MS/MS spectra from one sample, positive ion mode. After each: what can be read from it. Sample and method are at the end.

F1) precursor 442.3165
299.1491 145 C15H23O6+
291.2321 60 C19H31O2+
247.2059 38
221.1176 30
165.0912 118 C10H13O2+
161.0812 20
147.0806 22
135.0804 40
121.0649 110 C8H9O+
117.0547 999 C5H9O3+
87.0442 63 C4H7O2+
85.1013 86 C6H13+
Result: The ion is C24H44NO6+. Class: Phenol ethers. (p = 1.00). RT 10.8 min.

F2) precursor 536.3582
501.3215 256 C30H45O6+
311.1853 313 C17H27O5+
293.1750 272 C17H25O4+
255.1228 193 C13H19O5+
237.1124 941 C13H17O4+
209.1536 575 C13H21O2+
209.1176 497 C12H17O3+
191.1073 25
181.0499 35
153.0912 999 C9H13O2+
153.0549 24
121.1014 37
107.0855 23
Result: Ion formula probably C30H50NO7+. (p = 0.87). RT 10.8 min.

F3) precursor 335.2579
335.2575 234 C21H35O3+ precursor
303.2310 693
243.2113 213 C18H27+
187.1487 172 C14H19+
159.1169 218 C12H15+
149.1325 357 C11H17+
147.1169 213 C11H15+
145.1010 226 C11H13+
135.1170 243 C10H15+
133.1012 321 C10H13+
131.0856 214 C10H11+
123.1167 229 C9H15+
121.1014 304 C9H13+
119.0856 518 C9H11+
109.1013 449 C8H13+
107.0857 534 C8H11+
105.0700 357 C8H9+
95.0856 999 C7H11+
93.0699 329 C7H9+
91.0542 200 C7H7+
89.0421 736
81.0701 767 C6H9+
Result: The ion is C21H35O3+. (p = 0.99). RT 10.8 min.

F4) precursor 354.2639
305.2113 23
211.0966 509 C11H15O4+
151.0755 236 C9H11O2+
133.0649 40
121.0648 99 C8H9O+
117.0547 999 C5H9O3+
91.8908 21
85.1014 309 C6H13+
Result: The ion is C20H36NO4+. (p = 1.00). RT 10.9 min.

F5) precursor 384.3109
335.2590 162 C21H35O3+
303.2324 244 C20H31O2+
243.2109 248
201.1641 108 C15H21+
193.1224 97 C12H17O2+
187.1483 180 C14H19+
181.1221 108 C11H17O2+
167.1070 111 C10H15O2+
159.1171 115 C12H15+
149.1326 309 C11H17+
147.1170 156 C11H15+
143.0704 186 C7H11O3+
135.1169 192 C10H15+
133.1013 241 C10H13+
123.1169 279 C9H15+
121.1012 263 C9H13+
119.0856 332 C9H11+
109.1013 504 C8H13+
107.0856 452 C8H11+
95.0856 999 C7H11+
93.0700 222 C7H9+
81.0701 374 C6H9+
Result: Ion C22H42NO4+, likely [M+NH4]+ of C22H38O4; structure open. Class: Prenol lipids. (p = 0.99). RT 10.9 min.

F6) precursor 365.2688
333.2427 999 C21H33O3+
301.2162 51 C20H29O2+
277.1793 37
209.1538 29
191.1433 48 C13H19O+
177.1276 225 C12H17O+
165.0911 28
149.0963 43 C10H13O+
137.0963 94 C9H13O+
135.0805 209 C9H11O+
133.1011 30
123.0807 33
121.1010 29
119.0858 54 C9H11+
109.1012 60 C8H13+
109.0649 79 C7H9O+
107.0856 70 C8H11+
101.0960 27
95.0856 74 C7H11+
93.0700 69 C7H9+
91.0543 31
81.0699 42 C6H9+
Result: The ion is C22H37O4+. (p = 1.00). RT 11.0 min.

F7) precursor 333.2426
333.2445 999 C21H33O3+ precursor
301.2164 162 C20H29O2+
249.1844 82 C16H25O2+
177.1272 97 C12H17O+
163.1119 201 C11H15O+
159.1169 72 C12H15+
151.1115 98 C10H15O+
151.0970 108
149.0965 763 C10H13O+
147.1178 78 C11H15+
137.0961 82 C9H13O+
135.0803 99 C9H11O+
133.1013 76 C10H13+
119.0857 125 C9H11+
117.0913 75 C6H13O2+
109.1015 103 C8H13+
107.0858 99 C8H11+
95.0855 199 C7H11+
93.0701 84 C7H9+
89.0600 240
85.1014 388 C6H13+
81.0702 169 C6H9+
Result: The ion is C21H33O3+. (p = 1.00). RT 11.0 min.

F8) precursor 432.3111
432.3115 679 C26H42NO4+ precursor
414.3004 999 C26H40NO3+
396.2896 228 C26H38NO2+
213.1638 89 C16H21+
192.1386 98 C12H18NO+
163.1119 101 C11H15O+
151.1115 88 C10H15O+
149.1329 188 C11H17+
149.0963 90 C10H13O+
147.0806 127 C10H11O+
135.1166 97 C10H15+
133.1008 104 C10H13+
121.1012 117 C9H13+
119.0857 210 C9H11+
111.0442 112 C6H7O2+
109.1012 245 C8H13+
107.0860 174 C8H11+
98.0965 121 C6H12N+
95.0855 126 C7H11+
95.0492 98 C6H7O+
93.0700 130 C7H9+
81.0701 131 C6H9+
Result: The ion is C26H42NO4+. (p = 1.00). RT 11.0 min.

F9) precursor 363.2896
363.2905 56 C23H39O3+ precursor
331.2635 999 C22H35O2+
303.2683 202 C21H35O+
203.1797 32
191.1432 83 C13H19O+
179.1428 23
177.1275 23
175.1483 35
163.1483 30
163.1122 26
161.1329 29
149.0961 35
147.1174 29
145.1013 24
135.1167 32
135.0806 31
133.1013 56 C10H13+
121.1013 26
119.0857 46 C9H11+
107.0856 42 C8H11+
95.0857 42 C7H11+
81.0700 31
Result: The ion is C23H39O3+. (p = 1.00). RT 11.2 min.

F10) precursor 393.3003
361.2742 999 C23H37O3+
329.2475 46 C22H33O2+
209.1536 44 C13H21O2+
191.1431 49 C13H19O+
181.1589 38
177.1275 221 C12H17O+
165.1276 52 C11H17O+
149.1326 36
149.0961 36
147.1169 72 C11H15+
135.1169 37
135.0806 195 C9H11O+
123.0803 38
121.1014 53 C9H13+
119.0858 40
109.0648 41 C7H9O+
107.0856 80 C8H11+
105.0700 34
101.0964 39
95.0856 47 C7H11+
93.0700 66 C7H9+
81.0702 72 C6H9+
Result: The ion is C24H41O4+. (p = 0.99). RT 11.3 min.

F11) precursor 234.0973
234.0970 459 C9H16NO6+ precursor
217.1079 49
210.8989 79
188.0918 999 C8H14NO4+
187.8828 116
116.0707 71 C5H10NO2+
Result: Ion C9H16NO6+, likely [M+H]+ of C9H15NO6; structure open. Class: Carboxylic acids and derivatives. (p = 0.96). RT 12.3 min.
Chance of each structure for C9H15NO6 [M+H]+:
- 2-[bis(1-carboxyethyl)amino]propanoic acid, CC(C(=O)O)N(C(C)C(=O)O)C(C)C(=O)O, p=21%
- 2-[[(1S)-1-carboxyethyl]amino]hexanedioic acid, CC(NC(CCCC(=O)O)C(=O)O)C(=O)O, p=8%
- other, p=71%

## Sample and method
Source given for the study: Ocean Environmental Samples
Instrument: Q Exactive
Study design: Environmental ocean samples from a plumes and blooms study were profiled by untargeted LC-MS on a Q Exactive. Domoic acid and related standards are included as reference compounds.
Method: Q Exactive LC-MS
Data set: 220420 PlumesBlooms EnvMetabOrbi
Tags: Ocean
